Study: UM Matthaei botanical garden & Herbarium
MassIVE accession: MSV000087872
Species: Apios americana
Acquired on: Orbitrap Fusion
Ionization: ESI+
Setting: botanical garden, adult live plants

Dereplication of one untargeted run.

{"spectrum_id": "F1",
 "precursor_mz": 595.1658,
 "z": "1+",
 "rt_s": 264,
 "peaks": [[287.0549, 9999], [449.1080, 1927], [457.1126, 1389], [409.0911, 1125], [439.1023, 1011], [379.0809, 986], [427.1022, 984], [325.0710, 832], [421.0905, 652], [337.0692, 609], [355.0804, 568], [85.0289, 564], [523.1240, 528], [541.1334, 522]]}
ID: Composition C27H31O15+; not identified further.
Fragment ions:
- 541.1334 C27H25O12+ loss of 3 H2O
- 523.1240 C27H23O11+ loss of H8O4
- 457.1126 C23H21O10+
- 449.1080 C21H21O11+
- 427.1022 C22H19O9+
- 355.0804 C19H15O7+
- 337.0692 C19H13O6+
- 325.0710 C18H13O6+
- 287.0549 C15H11O6+
- 85.0289 C4H5O2+

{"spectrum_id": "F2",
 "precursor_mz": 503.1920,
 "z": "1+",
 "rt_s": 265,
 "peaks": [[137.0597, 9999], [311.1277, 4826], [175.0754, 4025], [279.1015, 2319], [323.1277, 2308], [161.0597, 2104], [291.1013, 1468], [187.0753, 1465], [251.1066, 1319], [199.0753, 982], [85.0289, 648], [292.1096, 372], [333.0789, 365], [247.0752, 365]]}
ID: Composition C26H31O10+; not identified further.
Fragment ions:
- 323.1277 C20H19O4+
- 311.1277 C19H19O4+
- 291.1013 C19H15O3+
- 279.1015 C18H15O3+
- 251.1066 C17H15O2+
- 199.0753 C13H11O2+
- 187.0753 C12H11O2+
- 175.0754 C11H11O2+
- 161.0597 C10H9O2+
- 137.0597 C8H9O2+
- 85.0289 C4H5O2+

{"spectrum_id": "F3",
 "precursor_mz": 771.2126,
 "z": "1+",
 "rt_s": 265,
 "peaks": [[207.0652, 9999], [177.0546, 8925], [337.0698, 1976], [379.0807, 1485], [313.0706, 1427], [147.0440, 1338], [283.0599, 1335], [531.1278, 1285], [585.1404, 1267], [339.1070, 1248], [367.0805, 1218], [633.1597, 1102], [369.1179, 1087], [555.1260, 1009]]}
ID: Composition C37H39O18+; not identified further. Class: Flavonoids.
Fragment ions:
- 633.1597 C33H29O13+
- 531.1278 C29H23O10+
- 379.0807 C21H15O7+
- 369.1179 C17H21O9+
- 367.0805 C20H15O7+
- 339.1070 C16H19O8+
- 337.0698 C19H13O6+
- 313.0706 C17H13O6+
- 283.0599 C16H11O5+
- 207.0652 C11H11O4+
- 177.0546 C10H9O3+
- 147.0440 C9H7O2+

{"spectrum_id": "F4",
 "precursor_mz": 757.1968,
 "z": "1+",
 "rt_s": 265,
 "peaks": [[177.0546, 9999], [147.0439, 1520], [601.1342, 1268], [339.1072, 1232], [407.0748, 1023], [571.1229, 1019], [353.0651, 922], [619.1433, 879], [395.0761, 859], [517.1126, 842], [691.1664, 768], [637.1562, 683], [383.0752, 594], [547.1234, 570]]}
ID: Likely formula C36H36O18 ([M+H]+, ion C36H37O18+). Class: Flavonoids.
Fragment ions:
- 691.1664 C35H31O15+ loss of CH6O3
- 637.1562 C32H29O14+
- 619.1433 C32H27O13+
- 547.1234 C29H23O11+
- 517.1126 C28H21O10+
- 407.0748 C22H15O8+
- 395.0761 C21H15O8+
- 383.0752 C20H15O8+
- 353.0651 C19H13O7+
- 339.1072 C16H19O8+
- 177.0546 C10H9O3+
- 147.0439 C9H7O2+

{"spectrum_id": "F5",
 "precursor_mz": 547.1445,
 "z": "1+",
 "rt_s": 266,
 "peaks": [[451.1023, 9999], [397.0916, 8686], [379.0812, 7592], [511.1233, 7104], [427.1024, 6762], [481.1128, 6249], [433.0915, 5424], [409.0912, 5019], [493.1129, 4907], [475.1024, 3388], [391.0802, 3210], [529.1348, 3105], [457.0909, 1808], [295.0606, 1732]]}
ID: Composition C26H27O13+; not identified further. Class: Flavonoids.
Fragment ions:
- 529.1348 C26H25O12+ loss of H2O
- 511.1233 C26H23O11+ loss of 2 H2O
- 493.1129 C26H21O10+ loss of 3 H2O
- 481.1128 C25H21O10+ loss of CH6O3
- 475.1024 C26H19O9+ loss of H8O4
- 457.0909 C26H17O8+ loss of H10O5
- 451.1023 C24H19O9+ loss of C2H8O4
- 433.0915 C24H17O8+
- 427.1024 C22H19O9+
- 409.0912 C22H17O8+
- 397.0916 C21H17O8+
- 379.0812 C21H15O7+
- 295.0606 C17H11O5+
